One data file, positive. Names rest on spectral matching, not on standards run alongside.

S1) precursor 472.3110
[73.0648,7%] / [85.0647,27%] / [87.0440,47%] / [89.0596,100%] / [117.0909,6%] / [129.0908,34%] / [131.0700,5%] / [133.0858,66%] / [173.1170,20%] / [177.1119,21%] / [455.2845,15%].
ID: Ion C21H46NO10+, likely [M+NH4]+ of C21H42O10; structure open. Likely class: Organooxygen compounds. Confidence 0.95. Observed at 222 s.
Assigned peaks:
- 73.0648 C4H9O+
- 85.0647 C5H9O+
- 87.0440 C4H7O2+
- 89.0596 C4H9O2+
- 117.0909 C6H13O2+
- 129.0908 C7H13O2+
- 131.0700 C6H11O3+
- 133.0858 C6H13O3+
- 173.1170 C9H17O3+
- 177.1119 C8H17O4+
- 455.2845 C21H43O10+ loss of NH3
Possible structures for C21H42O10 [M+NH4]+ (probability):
- C=CCOCCOCCOCCOCCOCCOCCOCCOCCOCCO: 46%
- none of these: 54%

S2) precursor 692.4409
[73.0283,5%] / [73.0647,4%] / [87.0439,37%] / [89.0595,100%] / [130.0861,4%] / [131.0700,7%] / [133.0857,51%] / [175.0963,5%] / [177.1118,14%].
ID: Ion C31H66NO15+, likely [M+NH4]+ of C31H62O15; structure open. Confidence 0.98. Observed at 259 s.
Assigned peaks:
- 73.0283 C3H5O2+
- 73.0647 C4H9O+
- 87.0439 C4H7O2+
- 89.0595 C4H9O2+
- 131.0700 C6H11O3+
- 133.0857 C6H13O3+
- 175.0963 C8H15O4+
- 177.1118 C8H17O4+
Possible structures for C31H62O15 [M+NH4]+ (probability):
- C=CCOCCOCCOCCOCCOCCOCCOCCOCCOCCOCCOCCOCCOCCOCCO: 26%
- CC(C)(C)OC(=O)CCOCCOCCOCCOCCOCCOCCOCCOCCOCCOCCOCCOCCO: 20%
- COC(=O)CCOCCOCCOCCOCCOCCOCCOCCOCCOCCOCCOCCOCCOC(C)C: 5%
- none of these: 49%

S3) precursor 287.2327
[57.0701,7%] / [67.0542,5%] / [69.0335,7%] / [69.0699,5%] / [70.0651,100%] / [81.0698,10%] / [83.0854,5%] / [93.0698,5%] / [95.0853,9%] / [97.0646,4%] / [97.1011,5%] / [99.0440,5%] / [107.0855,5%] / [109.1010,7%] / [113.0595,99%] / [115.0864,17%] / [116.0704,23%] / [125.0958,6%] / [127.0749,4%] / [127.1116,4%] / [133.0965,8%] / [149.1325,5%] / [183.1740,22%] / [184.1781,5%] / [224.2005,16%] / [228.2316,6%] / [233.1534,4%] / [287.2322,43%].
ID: Ion C15H31N2O3+, likely [M+H]+ of C15H30N2O3; structure open. Likely class: Carboxylic acids and derivatives. Confidence 0.86. Observed at 262 s.
Assigned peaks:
- 57.0701 C4H9+
- 67.0542 C5H7+
- 69.0335 C4H5O+
- 69.0699 C5H9+
- 70.0651 C4H8N+
- 81.0698 C6H9+
- 83.0854 C6H11+
- 93.0698 C7H9+ loss of C8H22N2O3
- 95.0853 C7H11+ loss of C8H20N2O3
- 97.0646 C6H9O+ loss of C9H22N2O2
- 97.1011 C7H13+ loss of C8H18N2O3
- 99.0440 C5H7O2+ loss of C10H24N2O
- 107.0855 C8H11+ loss of C7H20N2O3
- 109.1010 C8H13+ loss of C7H18N2O3
- 113.0595 C6H9O2+ loss of C9H22N2O
- 115.0864 C5H11N2O+ loss of C10H20O2
- 116.0704 C5H10NO2+ loss of C10H21NO
- 125.0958 C8H13O+ loss of C7H18N2O2
- 127.0749 C7H11O2+ loss of C8H20N2O
- 127.1116 C8H15O+ loss of C7H16N2O2
- 133.0965 C5H13N2O2+ loss of C10H18O
- 149.1325 C11H17+ loss of C4H14N2O3
- 183.1740 C12H23O+ loss of C3H8N2O2
- 224.2005 C14H26NO+ loss of CH5NO2
- 228.2316 C14H30NO+ loss of CHNO2
- 287.2322 C15H31N2O3+ precursor

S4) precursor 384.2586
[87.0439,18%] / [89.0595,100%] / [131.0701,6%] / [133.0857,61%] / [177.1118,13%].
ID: Ion C17H38NO8+, likely [M+NH4]+ of C17H34O8; structure open. Likely class: Organooxygen compounds. Confidence 0.92. Observed at 229 s.
Assigned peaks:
- 87.0439 C4H7O2+
- 89.0595 C4H9O2+
- 131.0701 C6H11O3+
- 133.0857 C6H13O3+
- 177.1118 C8H17O4+
Possible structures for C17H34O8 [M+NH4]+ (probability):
- C=C(C)OCCOCCOCCOCCOCCOCCOCCO: 20%
- CC1(C)OCCOCCOCCOCCOCCOCCOCCO1 (in silico): 15%
- none of these: 65%

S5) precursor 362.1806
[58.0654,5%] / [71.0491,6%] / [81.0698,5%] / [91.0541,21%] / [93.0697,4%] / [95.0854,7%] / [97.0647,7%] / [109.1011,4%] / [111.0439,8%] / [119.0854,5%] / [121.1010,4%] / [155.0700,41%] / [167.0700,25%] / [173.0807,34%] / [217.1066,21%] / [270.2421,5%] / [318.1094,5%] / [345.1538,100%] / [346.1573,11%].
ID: Ion formula C16H28NO8+; adduct and structure open. Confidence 0.99. Observed at 272 s.
Assigned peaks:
- 71.0491 C4H7O+
- 81.0698 C6H9+
- 91.0541 C7H7+
- 93.0697 C7H9+
- 95.0854 C7H11+
- 97.0647 C6H9O+
- 109.1011 C8H13+
- 111.0439 C6H7O2+
- 119.0854 C9H11+
- 121.1010 C9H13+
- 155.0700 C8H11O3+
- 167.0700 C9H11O3+ loss of C7H17NO5
- 173.0807 C8H13O4+ loss of C8H15NO4
- 217.1066 C10H17O5+ loss of C6H11NO3
- 345.1538 C16H25O8+ loss of NH3

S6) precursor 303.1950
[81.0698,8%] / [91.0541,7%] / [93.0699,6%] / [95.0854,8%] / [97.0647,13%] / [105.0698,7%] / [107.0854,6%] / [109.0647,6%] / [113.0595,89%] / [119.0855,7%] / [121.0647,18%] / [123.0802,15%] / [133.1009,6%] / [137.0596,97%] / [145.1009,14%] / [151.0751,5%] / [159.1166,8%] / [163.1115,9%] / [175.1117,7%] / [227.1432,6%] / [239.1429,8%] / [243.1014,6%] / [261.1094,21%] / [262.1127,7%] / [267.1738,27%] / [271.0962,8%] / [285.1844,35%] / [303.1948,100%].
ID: Ion formula C19H27O3+; adduct and structure open. Confidence 1.00. Observed at 271 s.
Assigned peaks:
- 81.0698 C6H9+
- 91.0541 C7H7+
- 93.0699 C7H9+
- 95.0854 C7H11+
- 97.0647 C6H9O+
- 105.0698 C8H9+ loss of C11H18O3
- 107.0854 C8H11+ loss of C11H16O3
- 109.0647 C7H9O+ loss of C12H18O2
- 113.0595 C6H9O2+ loss of C13H18O
- 119.0855 C9H11+ loss of C10H16O3
- 121.0647 C8H9O+ loss of C11H18O2
- 123.0802 C8H11O+ loss of C11H16O2
- 133.1009 C10H13+ loss of C9H14O3
- 137.0596 C8H9O2+ loss of C11H18O
- 145.1009 C11H13+ loss of C8H14O3
- 151.0751 C9H11O2+ loss of C10H16O
- 159.1166 C12H15+ loss of C7H12O3
- 163.1115 C11H15O+ loss of C8H12O2
- 175.1117 C12H15O+ loss of C7H12O2
- 227.1432 C16H19O+ loss of C3H8O2
- 239.1429 C17H19O+ loss of C2H8O2
- 267.1738 C19H23O+ loss of 2 H2O
- 285.1844 C19H25O2+ loss of H2O
- 303.1948 C19H27O3+ precursor

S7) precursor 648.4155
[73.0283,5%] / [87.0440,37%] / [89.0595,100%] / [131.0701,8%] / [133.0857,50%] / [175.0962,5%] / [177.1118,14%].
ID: Ion C29H62NO14+, likely [M+NH4]+ of C29H58O14; structure open. Confidence 0.94. Observed at 256 s.
Assigned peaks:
- 73.0283 C3H5O2+
- 87.0440 C4H7O2+
- 89.0595 C4H9O2+
- 131.0701 C6H11O3+
- 133.0857 C6H13O3+
- 175.0962 C8H15O4+
- 177.1118 C8H17O4+
Possible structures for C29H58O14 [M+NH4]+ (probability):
- COC(=O)CCOCCOCCOCCOCCOCCOCCOCCOCCOCCOCCOCCOC(C)C: 24%
- C=CCOCCOCCOCCOCCOCCOCCOCCOCCOCCOCCOCCOCCOCCO: 20%
- CC(C)(C)OC(=O)CCOCCOCCOCCOCCOCCOCCOCCOCCOCCOCCOCCO: 7%
- none of these: 49%

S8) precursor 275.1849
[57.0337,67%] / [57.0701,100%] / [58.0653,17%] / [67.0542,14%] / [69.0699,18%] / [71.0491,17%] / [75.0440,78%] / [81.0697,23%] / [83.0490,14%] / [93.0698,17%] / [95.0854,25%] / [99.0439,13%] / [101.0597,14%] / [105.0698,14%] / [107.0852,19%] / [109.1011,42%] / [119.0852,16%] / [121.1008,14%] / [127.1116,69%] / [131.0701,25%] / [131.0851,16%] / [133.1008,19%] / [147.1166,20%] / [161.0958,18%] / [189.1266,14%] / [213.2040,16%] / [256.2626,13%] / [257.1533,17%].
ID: Ion formula C14H27O5+; adduct and structure open. Likely class: Glycerolipids. Confidence 1.00. Observed at 275 s.
Assigned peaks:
- 57.0337 C3H5O+
- 57.0701 C4H9+
- 67.0542 C5H7+
- 69.0699 C5H9+
- 71.0491 C4H7O+
- 75.0440 C3H7O2+
- 81.0697 C6H9+ loss of C8H18O5
- 83.0490 C5H7O+ loss of C9H20O4
- 93.0698 C7H9+ loss of C7H18O5
- 95.0854 C7H11+ loss of C7H16O5
- 99.0439 C5H7O2+ loss of C9H20O3
- 101.0597 C5H9O2+ loss of C9H18O3
- 105.0698 C8H9+ loss of C6H18O5
- 107.0852 C8H11+ loss of C6H16O5
- 109.1011 C8H13+ loss of C6H14O5
- 119.0852 C9H11+ loss of C5H16O5
- 121.1008 C9H13+ loss of C5H14O5
- 127.1116 C8H15O+ loss of C6H12O4
- 131.0701 C6H11O3+ loss of C8H16O2
- 131.0851 C10H11+ loss of C4H16O5
- 133.1008 C10H13+ loss of C4H14O5
- 147.1166 C11H15+ loss of C3H12O5
- 161.0958 C11H13O+ loss of C3H14O4
- 189.1266 C13H17O+ loss of CH10O4
Possible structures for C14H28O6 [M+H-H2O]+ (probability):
- [3-(2,3-dihydroxypropoxy)-2-hydroxypropyl] octanoate, CCCCCCCC(=O)OCC(O)COCC(O)CO: 30%
- [1-(2,3-dihydroxypropoxy)-3-hydroxypropan-2-yl] octanoate, CCCCCCCC(=O)OC(CO)COCC(O)CO: 5%
- none of these: 65%

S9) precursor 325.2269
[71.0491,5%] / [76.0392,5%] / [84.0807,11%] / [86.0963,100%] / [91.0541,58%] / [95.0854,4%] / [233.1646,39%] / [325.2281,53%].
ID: [M]+ of C21H29N2O. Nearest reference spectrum Denatonium, CC[N+](CC)(CC(=O)Nc1c(C)cccc1C)Cc1ccccc1; the fit is partial, so an isomer is as likely. Compound class: Organic acids and derivatives / Carboxylic acids and derivatives. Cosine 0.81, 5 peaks. Observed at 253 s.
Assigned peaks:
- 84.0807 C5H10N+
- 86.0963 C5H12N+
- 91.0541 C7H7+
- 233.1646 C14H21N2O+ loss of C7H8
- 325.2281 C21H29N2O+ precursor

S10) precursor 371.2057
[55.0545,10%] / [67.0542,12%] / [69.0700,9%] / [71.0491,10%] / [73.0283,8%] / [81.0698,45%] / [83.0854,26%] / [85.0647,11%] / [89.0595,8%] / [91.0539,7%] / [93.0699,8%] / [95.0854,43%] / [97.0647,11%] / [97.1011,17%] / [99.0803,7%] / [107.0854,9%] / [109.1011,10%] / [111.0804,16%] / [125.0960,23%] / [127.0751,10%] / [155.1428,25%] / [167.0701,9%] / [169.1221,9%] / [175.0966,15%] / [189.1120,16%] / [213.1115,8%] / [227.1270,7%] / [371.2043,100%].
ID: Level 4: C19H31O7+. Observed at 274 s.
Assigned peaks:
- 55.0545 C4H7+
- 67.0542 C5H7+
- 69.0700 C5H9+
- 71.0491 C4H7O+
- 73.0283 C3H5O2+
- 81.0698 C6H9+
- 83.0854 C6H11+
- 85.0647 C5H9O+
- 89.0595 C4H9O2+
- 91.0539 C7H7+
- 93.0699 C7H9+
- 95.0854 C7H11+
- 97.0647 C6H9O+
- 97.1011 C7H13+
- 99.0803 C6H11O+
- 107.0854 C8H11+
- 109.1011 C8H13+
- 111.0804 C7H11O+
- 125.0960 C8H13O+
- 127.0751 C7H11O2+
- 155.1428 C10H19O+
- 167.0701 C9H11O3+
- 169.1221 C10H17O2+
- 175.0966 C8H15O4+ loss of C11H16O3
- 189.1120 C9H17O4+ loss of C10H14O3
- 213.1115 C11H17O4+ loss of C8H14O3
- 227.1270 C12H19O4+ loss of C7H12O3
- 371.2043 C19H31O7+ precursor

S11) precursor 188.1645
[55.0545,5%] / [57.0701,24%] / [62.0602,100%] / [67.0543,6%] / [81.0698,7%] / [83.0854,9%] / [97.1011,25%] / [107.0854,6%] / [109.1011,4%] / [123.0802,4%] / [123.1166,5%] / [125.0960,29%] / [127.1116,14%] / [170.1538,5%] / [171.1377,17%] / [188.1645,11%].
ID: Ion C10H22NO2+, likely [M+H]+ of C10H21NO2; structure open. Confidence 0.96. Observed at 246 s.
Assigned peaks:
- 55.0545 C4H7+ loss of C6H15NO2
- 57.0701 C4H9+ loss of C6H13NO2
- 62.0602 C2H8NO+ loss of C8H14O
- 67.0543 C5H7+ loss of C5H15NO2
- 81.0698 C6H9+ loss of C4H13NO2
- 83.0854 C6H11+ loss of C4H11NO2
- 97.1011 C7H13+ loss of C3H9NO2
- 107.0854 C8H11+ loss of C2H11NO2
- 109.1011 C8H13+ loss of C2H9NO2
- 123.1166 C9H15+ loss of CH7NO2
- 125.0960 C8H13O+ loss of C2H9NO
- 127.1116 C8H15O+ loss of C2H7NO
- 170.1538 C10H20NO+ loss of H2O
- 171.1377 C10H19O2+ loss of NH3
- 188.1645 C10H22NO2+ precursor
Possible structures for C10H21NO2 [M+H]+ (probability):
- NAE 8:0, CCCCCCCC(=O)NCCO: 49%
- none of these: 51%

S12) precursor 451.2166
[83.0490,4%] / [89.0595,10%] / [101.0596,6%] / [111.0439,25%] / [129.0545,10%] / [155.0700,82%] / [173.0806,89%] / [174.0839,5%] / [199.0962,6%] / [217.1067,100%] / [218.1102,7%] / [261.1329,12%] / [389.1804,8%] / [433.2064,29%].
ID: Ion C20H35O11+, likely [M+H]+ of C20H34O11; structure open. Likely class: Carboxylic acids and derivatives. Confidence 1.00. Observed at 234 s.
Assigned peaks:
- 83.0490 C5H7O+
- 89.0595 C4H9O2+
- 101.0596 C5H9O2+
- 111.0439 C6H7O2+
- 129.0545 C6H9O3+
- 155.0700 C8H11O3+
- 173.0806 C8H13O4+
- 199.0962 C10H15O4+
- 217.1067 C10H17O5+
- 261.1329 C12H21O6+ loss of C8H14O5
- 389.1804 C18H29O9+ loss of C2H6O2
- 433.2064 C20H33O10+ loss of H2O
Possible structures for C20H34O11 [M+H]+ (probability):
- O=C(O)CCCCC(=O)OCCOCCOC(=O)CCCCC(=O)OCCOCCO (in silico): 8%
- O=C(CCCCC(=O)OCCOCCOC(=O)CCCCC(=O)OCCO)OCCO (in silico): 6%
- none of these: 86%

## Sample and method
Source given for the study: built environment
Instrument: Q Exactive
Study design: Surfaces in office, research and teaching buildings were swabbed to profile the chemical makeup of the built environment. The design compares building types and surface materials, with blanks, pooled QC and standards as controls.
Method: C18 positive ESI Q Exactive Plus
Setting: teaching building
Material: metal surface swab
Extract: 50% ethanol
Surface location: building_door_handle
Dataset: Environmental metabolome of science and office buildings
